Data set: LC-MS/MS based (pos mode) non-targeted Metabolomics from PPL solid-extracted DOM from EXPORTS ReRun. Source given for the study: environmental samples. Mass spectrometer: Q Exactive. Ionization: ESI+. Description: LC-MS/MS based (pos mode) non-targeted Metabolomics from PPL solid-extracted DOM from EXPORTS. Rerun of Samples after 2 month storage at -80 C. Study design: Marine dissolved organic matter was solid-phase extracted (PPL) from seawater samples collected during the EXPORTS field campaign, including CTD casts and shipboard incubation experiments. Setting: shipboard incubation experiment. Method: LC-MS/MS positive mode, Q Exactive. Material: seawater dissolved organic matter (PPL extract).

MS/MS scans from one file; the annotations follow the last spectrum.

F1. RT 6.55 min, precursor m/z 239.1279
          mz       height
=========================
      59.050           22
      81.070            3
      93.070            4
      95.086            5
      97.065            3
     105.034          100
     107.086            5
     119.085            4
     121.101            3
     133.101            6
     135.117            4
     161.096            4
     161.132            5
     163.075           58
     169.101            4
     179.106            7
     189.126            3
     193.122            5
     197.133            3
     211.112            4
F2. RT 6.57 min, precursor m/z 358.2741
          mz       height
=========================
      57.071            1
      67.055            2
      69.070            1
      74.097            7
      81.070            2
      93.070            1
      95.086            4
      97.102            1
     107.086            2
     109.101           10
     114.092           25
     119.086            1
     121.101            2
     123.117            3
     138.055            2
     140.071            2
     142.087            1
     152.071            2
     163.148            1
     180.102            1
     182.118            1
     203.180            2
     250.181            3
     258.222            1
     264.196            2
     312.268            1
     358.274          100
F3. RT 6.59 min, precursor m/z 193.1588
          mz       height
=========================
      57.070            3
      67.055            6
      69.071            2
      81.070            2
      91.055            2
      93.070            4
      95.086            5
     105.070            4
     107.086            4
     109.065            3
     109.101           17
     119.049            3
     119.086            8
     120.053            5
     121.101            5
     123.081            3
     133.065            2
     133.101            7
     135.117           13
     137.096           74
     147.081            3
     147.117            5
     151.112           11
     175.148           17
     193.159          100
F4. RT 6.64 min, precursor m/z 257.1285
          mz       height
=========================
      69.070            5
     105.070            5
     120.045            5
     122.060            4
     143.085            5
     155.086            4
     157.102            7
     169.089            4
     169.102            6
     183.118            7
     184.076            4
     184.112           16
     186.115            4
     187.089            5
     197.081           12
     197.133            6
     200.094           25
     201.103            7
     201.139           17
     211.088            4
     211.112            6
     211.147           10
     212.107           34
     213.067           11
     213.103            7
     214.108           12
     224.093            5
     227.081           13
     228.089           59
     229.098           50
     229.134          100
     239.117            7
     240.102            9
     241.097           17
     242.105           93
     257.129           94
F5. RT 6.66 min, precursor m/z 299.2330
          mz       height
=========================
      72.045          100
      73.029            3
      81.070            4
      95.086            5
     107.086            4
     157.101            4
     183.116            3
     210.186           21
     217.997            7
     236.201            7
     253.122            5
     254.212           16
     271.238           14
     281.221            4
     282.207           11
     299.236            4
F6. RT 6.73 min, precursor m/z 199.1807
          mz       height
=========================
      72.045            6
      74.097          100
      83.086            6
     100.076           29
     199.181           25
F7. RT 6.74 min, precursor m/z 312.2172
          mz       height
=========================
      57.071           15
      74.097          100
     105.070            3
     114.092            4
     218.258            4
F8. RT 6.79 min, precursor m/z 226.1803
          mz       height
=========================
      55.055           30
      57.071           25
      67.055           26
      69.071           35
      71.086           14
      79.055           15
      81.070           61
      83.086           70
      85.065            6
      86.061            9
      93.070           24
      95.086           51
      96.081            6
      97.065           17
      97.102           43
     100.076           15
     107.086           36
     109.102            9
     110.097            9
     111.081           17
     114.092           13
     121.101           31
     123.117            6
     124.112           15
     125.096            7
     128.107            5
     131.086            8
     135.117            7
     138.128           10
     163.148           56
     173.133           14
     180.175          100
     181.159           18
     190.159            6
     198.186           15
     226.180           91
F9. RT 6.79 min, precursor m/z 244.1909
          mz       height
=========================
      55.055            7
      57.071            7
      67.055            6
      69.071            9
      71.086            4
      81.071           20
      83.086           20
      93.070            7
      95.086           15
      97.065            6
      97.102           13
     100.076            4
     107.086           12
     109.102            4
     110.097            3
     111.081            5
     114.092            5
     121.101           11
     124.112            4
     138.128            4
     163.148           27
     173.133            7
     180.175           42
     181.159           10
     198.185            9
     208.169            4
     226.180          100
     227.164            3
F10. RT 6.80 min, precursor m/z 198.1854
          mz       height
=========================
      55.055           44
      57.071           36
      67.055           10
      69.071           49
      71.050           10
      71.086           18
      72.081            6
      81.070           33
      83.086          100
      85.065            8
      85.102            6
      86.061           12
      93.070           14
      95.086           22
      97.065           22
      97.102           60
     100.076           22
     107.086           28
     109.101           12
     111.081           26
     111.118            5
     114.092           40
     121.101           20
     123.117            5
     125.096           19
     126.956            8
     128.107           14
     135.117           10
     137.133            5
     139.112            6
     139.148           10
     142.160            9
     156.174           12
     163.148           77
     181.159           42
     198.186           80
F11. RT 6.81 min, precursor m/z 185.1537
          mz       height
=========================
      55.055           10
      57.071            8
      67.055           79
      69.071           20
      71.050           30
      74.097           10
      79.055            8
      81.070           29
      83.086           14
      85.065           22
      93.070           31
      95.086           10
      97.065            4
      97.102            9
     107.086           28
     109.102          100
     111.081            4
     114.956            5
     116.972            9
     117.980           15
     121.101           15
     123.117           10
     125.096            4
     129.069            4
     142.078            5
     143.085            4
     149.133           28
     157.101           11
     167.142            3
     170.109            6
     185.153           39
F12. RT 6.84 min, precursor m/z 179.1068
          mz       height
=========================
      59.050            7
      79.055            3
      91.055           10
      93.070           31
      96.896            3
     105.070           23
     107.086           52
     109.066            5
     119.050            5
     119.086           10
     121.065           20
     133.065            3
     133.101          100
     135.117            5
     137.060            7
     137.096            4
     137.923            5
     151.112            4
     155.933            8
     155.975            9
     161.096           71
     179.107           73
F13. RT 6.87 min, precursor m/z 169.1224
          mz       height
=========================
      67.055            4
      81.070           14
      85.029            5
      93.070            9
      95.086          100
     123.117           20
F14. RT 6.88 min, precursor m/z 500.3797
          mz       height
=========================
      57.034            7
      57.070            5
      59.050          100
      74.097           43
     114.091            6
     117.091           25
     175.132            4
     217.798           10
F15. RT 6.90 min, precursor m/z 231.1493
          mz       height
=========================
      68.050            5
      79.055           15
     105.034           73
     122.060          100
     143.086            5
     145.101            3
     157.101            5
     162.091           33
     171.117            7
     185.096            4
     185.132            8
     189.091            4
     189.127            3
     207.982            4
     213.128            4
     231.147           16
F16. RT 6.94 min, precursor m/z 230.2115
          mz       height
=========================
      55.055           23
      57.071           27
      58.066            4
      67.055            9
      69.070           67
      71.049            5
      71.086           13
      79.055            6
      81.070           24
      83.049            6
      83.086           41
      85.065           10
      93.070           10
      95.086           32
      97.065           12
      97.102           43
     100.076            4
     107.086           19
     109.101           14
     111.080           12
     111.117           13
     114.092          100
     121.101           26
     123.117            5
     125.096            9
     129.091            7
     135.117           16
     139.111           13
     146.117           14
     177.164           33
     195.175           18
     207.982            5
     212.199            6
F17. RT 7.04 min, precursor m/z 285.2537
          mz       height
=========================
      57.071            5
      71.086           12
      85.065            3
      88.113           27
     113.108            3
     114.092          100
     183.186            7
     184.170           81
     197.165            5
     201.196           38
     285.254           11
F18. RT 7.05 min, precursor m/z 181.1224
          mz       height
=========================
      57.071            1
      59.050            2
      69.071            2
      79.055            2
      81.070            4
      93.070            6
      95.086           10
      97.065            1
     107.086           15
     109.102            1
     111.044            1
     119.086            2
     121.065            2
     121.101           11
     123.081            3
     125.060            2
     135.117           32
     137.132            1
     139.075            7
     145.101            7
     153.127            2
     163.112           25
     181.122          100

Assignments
F1 (239.1279): C13H19O4+; most likely C13H18O4 as [M+H]+. No structure assigned.
Candidates for C13H18O4 [M+H]+, with the chance of each: 0.14 2-[2-(2-methoxyethoxy)ethoxy]-1-phenylethanone, COCCOCCOCC(=O)c1ccccc1 | 0.09 1-(2-hydroxypropoxy)propan-2-yl benzoate, CC(O)COCC(C)OC(=O)c1ccccc1 | 0.77 other
Fragment ions: 59.050 C3H7O+ | 93.070 C7H9+ | 95.086 C7H11+ | 105.034 C7H5O+ | 107.086 C8H11+ | 119.085 C9H11+ | 133.101 C10H13+ | 163.075 C10H11O2+ | 179.106 C11H15O2+ | 193.122 C12H17O2+
F2 (358.2741): C23H36NO2+; most likely C23H35NO2 as [M+H]+. No structure assigned.
Fragment ions: 57.071 C4H9+ | 67.055 C5H7+ | 69.070 C5H9+ | 74.097 C4H12N+ | 81.070 C6H9+ | 93.070 C7H9+ | 95.086 C7H11+ | 97.102 C7H13+ | 107.086 C8H11+ | 109.101 C8H13+ | 114.092 C6H12NO+ | 121.101 C9H13+ | 123.117 C9H15+ | 138.055 C7H8NO2+ | 140.071 C7H10NO2+ | 142.087 C7H12NO2+ | 152.071 C8H10NO2+ | 182.118 C10H16NO2+ | 203.180 C15H23+ | 250.181 C15H24NO2+ | 264.196 C16H26NO2+ | 358.274 C23H36NO2+ (precursor)
F3 (193.1588): C13H21O+; most likely C13H20O as [M+H]+. No structure assigned.
Candidates for C13H20O [M+H]+, with the chance of each: 0.42 Ionone, CC(=O)C=CC1C(C)=CCCC1(C)C | 0.04 3,5,5-trimethyl-6-(2-methylprop-1-enyl)cyclohex-3-en-1-one, CC(C)=CC1C(=O)CC(C)=CC1(C)C | 0.54 other
Fragment ions: 67.055 C5H7+ | 93.070 C7H9+ | 95.086 C7H11+ | 105.070 C8H9+ | 107.086 C8H11+ | 109.065 C7H9O+ | 109.101 C8H13+ | 119.086 C9H11+ | 121.101 C9H13+ | 123.081 C8H11O+ | 133.101 C10H13+ | 135.117 C10H15+ | 137.096 C9H13O+ | 147.117 C11H15+ | 151.112 C10H15O+ | 175.148 C13H19+ | 193.159 C13H21O+ (precursor)
F4 (257.1285): Ion formula C15H17N2O2+; adduct and structure open.
Fragment ions: 69.070 C5H9+ | 105.070 C8H9+ | 120.045 C7H6NO+ | 122.060 C7H8NO+ | 143.085 C11H11+ | 155.086 C12H11+ | 157.102 C12H13+ | 169.102 C13H13+ | 183.118 C14H15+ | 184.076 C12H10NO+ | 184.112 C13H14N+ | 200.094 C12H12N2O+• | 201.103 C12H13N2O+ | 201.139 C13H17N2+ | 211.088 C13H11N2O+ | 212.107 C14H14NO+ | 213.067 C12H9N2O2+ | 213.103 C13H13N2O+ | 229.098 C13H13N2O2+ | 229.134 C14H17N2O+ | 240.102 C15H14NO2+ | 241.097 C14H13N2O2+ | 242.105 C14H14N2O2+• | 257.129 C15H17N2O2+ (precursor)
F5 (299.2330): Tentative composition C16H31N2O3+.
Fragment ions: 72.045 C3H6NO+ | 95.086 C7H11+ | 210.186 C13H24NO+ | 254.212 C15H28NO2+ | 271.238 C15H31N2O2+ | 282.207 C16H28NO3+ | 299.236 C16H31N2O3+ (precursor)
F6 (199.1807): C11H23N2O+; most likely C11H22N2O as [M+H]+. No structure assigned.
Candidates for C11H22N2O [M+H]+, with the chance of each: 0.20 3-cyclohexyl-1,1-diethylurea, CCN(CC)C(=O)NC1CCCCC1 | 0.80 other
Fragment ions: 72.045 C3H6NO+ | 74.097 C4H12N+ | 83.086 C6H11+ | 100.076 C5H10NO+ | 199.181 C11H23N2O+ (precursor)
F7 (312.2172): Ion formula C17H30NO4+; adduct and structure open.
Fragment ions: 57.071 C4H9+ | 74.097 C4H12N+
F8 (226.1803): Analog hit: FA 13:1;O2 | [M+H-H2O]+ | delta -0.9840 | +HN -O. 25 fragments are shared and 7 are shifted. Ion formula C13H24NO2+. Likely change: O replaced by NH (such as acid to amide). The formula is firmer than the structure. May be an in-source fragment of F9.
Fragment ions: 55.055 C4H7+ | 57.071 C4H9+ | 67.055 C5H7+ | 69.071 C5H9+ | 71.086 C5H11+ | 79.055 C6H7+ | 81.070 C6H9+ | 83.086 C6H11+ | 85.065 C5H9O+ | 93.070 C7H9+ | 95.086 C7H11+ | 96.081 C6H10N+ | 97.065 C6H9O+ | 97.102 C7H13+ | 100.076 C5H10NO+ | 107.086 C8H11+ | 109.102 C8H13+ | 110.097 C7H12N+ | 111.081 C7H11O+ | 114.092 C6H12NO+ | 121.101 C9H13+ | 123.117 C9H15+ | 124.112 C8H14N+ | 125.096 C8H13O+ | 128.107 C7H14NO+ | 135.117 C10H15+ | 138.128 C9H16N+ | 163.148 C12H19+ | 180.175 C12H22N+ | 181.159 C12H21O+ | 226.180 C13H24NO2+ (precursor)
F9 (244.1909): C13H26NO3+; most likely C13H25NO3 as [M+H]+. No structure assigned.
Candidates for C13H25NO3 [M+H]+, with the chance of each: 0.21 13-amino-13-oxotridecanoic acid, NC(=O)CCCCCCCCCCCC(=O)O (in silico) | 0.79 other
Fragment ions: 55.055 C4H7+ | 57.071 C4H9+ | 67.055 C5H7+ | 69.071 C5H9+ | 71.086 C5H11+ | 81.071 C6H9+ | 83.086 C6H11+ | 93.070 C7H9+ | 95.086 C7H11+ | 97.065 C6H9O+ | 97.102 C7H13+ | 100.076 C5H10NO+ | 107.086 C8H11+ | 111.081 C7H11O+ | 114.092 C6H12NO+ | 121.101 C9H13+ | 124.112 C8H14N+ | 163.148 C12H19+ | 173.133 C13H17+ | 180.175 C12H22N+ | 181.159 C12H21O+ | 198.185 C12H24NO+ | 208.169 C13H22NO+ | 226.180 C13H24NO2+
F10 (198.1854): Ion formula C12H24NO+; adduct and structure open.
Fragment ions: 55.055 C4H7+ | 57.071 C4H9+ | 67.055 C5H7+ | 69.071 C5H9+ | 71.050 C4H7O+ | 71.086 C5H11+ | 72.081 C4H10N+ | 81.070 C6H9+ | 83.086 C6H11+ | 85.065 C5H9O+ | 85.102 C6H13+ | 86.061 C4H8NO+ | 93.070 C7H9+ | 95.086 C7H11+ | 97.065 C6H9O+ | 97.102 C7H13+ | 100.076 C5H10NO+ | 107.086 C8H11+ | 109.101 C8H13+ | 111.081 C7H11O+ | 111.118 C8H15+ | 114.092 C6H12NO+ | 121.101 C9H13+ | 123.117 C9H15+ | 125.096 C8H13O+ | 128.107 C7H14NO+ | 135.117 C10H15+ | 137.133 C10H17+ | 139.112 C9H15O+ | 139.148 C10H19+ | 142.160 C9H20N+ | 156.174 C10H22N+ | 163.148 C12H19+ | 181.159 C12H21O+ | 198.186 C12H24NO+ (precursor)
F11 (185.1537): C11H21O2+; most likely C11H20O2 as [M+H]+. No structure assigned.
Fragment ions: 55.055 C4H7+ | 57.071 C4H9+ | 67.055 C5H7+ | 69.071 C5H9+ | 71.050 C4H7O+ | 79.055 C6H7+ | 81.070 C6H9+ | 83.086 C6H11+ | 85.065 C5H9O+ | 93.070 C7H9+ | 95.086 C7H11+ | 97.065 C6H9O+ | 97.102 C7H13+ | 107.086 C8H11+ | 109.102 C8H13+ | 111.081 C7H11O+ | 121.101 C9H13+ | 123.117 C9H15+ | 125.096 C8H13O+ | 149.133 C11H17+ | 185.153 C11H21O2+ (precursor)
F12 (179.1068): Ion formula C11H15O2+; adduct and structure open.
Fragment ions: 59.050 C3H7O+ | 91.055 C7H7+ | 93.070 C7H9+ | 105.070 C8H9+ | 107.086 C8H11+ | 109.066 C7H9O+ | 119.050 C8H7O+ | 119.086 C9H11+ | 121.065 C8H9O+ | 133.101 C10H13+ | 135.117 C10H15+ | 137.060 C8H9O2+ | 137.096 C9H13O+ | 161.096 C11H13O+ | 179.107 C11H15O2+ (precursor)
F13 (169.1224): Ion formula C10H17O2+; adduct and structure open.
Fragment ions: 67.055 C5H7+ | 81.070 C6H9+ | 85.029 C4H5O2+ | 93.070 C7H9+ | 95.086 C7H11+ | 123.117 C9H15+
F14 (500.3797): Ion formula C24H54NO9+; adduct and structure open. Likely class: Organooxygen compounds.
Fragment ions: 57.034 C3H5O+ | 57.070 C4H9+ | 59.050 C3H7O+ | 117.091 C6H13O2+ | 175.132 C9H19O3+
F15 (231.1493): C14H19N2O+; most likely C14H18N2O as [M+H]+. No structure assigned. Likely class: Benzene and substituted derivatives.
Fragment ions: 68.050 C4H6N+ | 79.055 C6H7+ | 105.034 C7H5O+ | 122.060 C7H8NO+ | 143.086 C11H11+ | 157.101 C12H13+ | 162.091 C10H12NO+ | 171.117 C13H15+ | 231.147 C14H19N2O+ (precursor)
F16 (230.2115): Ion formula C13H28NO2+; adduct and structure open.
Fragment ions: 55.055 C4H7+ | 57.071 C4H9+ | 67.055 C5H7+ | 69.070 C5H9+ | 71.049 C4H7O+ | 71.086 C5H11+ | 79.055 C6H7+ | 81.070 C6H9+ | 83.049 C5H7O+ | 83.086 C6H11+ | 85.065 C5H9O+ | 93.070 C7H9+ | 95.086 C7H11+ | 97.065 C6H9O+ | 97.102 C7H13+ | 107.086 C8H11+ | 109.101 C8H13+ | 111.080 C7H11O+ | 111.117 C8H15+ | 121.101 C9H13+ | 123.117 C9H15+ | 125.096 C8H13O+ | 129.091 C7H13O2+ | 135.117 C10H15+ | 177.164 C13H21+ | 195.175 C13H23O+
F17 (285.2537): Ion formula C16H33N2O2+; adduct and structure open.
Fragment ions: 57.071 C4H9+ | 71.086 C5H11+ | 88.113 C5H14N+ | 114.092 C6H12NO+ | 183.186 C11H23N2+ | 184.170 C11H22NO+ | 197.165 C11H21N2O+ | 201.196 C11H25N2O+ | 285.254 C16H33N2O2+ (precursor)
F18 (181.1224): [M+H]+ of Dihydroactinidiolide (C11H16O2); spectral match. CC12CCCC(C)(C)C1=CC(=O)O2.
Fragment ions: 57.071 C4H9+ | 59.050 C3H7O+ | 69.071 C5H9+ | 79.055 C6H7+ | 81.070 C6H9+ | 93.070 C7H9+ | 95.086 C7H11+ | 97.065 C6H9O+ | 107.086 C8H11+ | 109.102 C8H13+ | 111.044 C6H7O2+ | 119.086 C9H11+ | 121.065 C8H9O+ | 121.101 C9H13+ | 123.081 C8H11O+ | 125.060 C7H9O2+ | 135.117 C10H15+ | 137.132 C10H17+ | 139.075 C8H11O2+ | 145.101 C11H13+ | 153.127 C10H17O+ | 163.112 C11H15O+ | 181.122 C11H17O2+ (precursor)
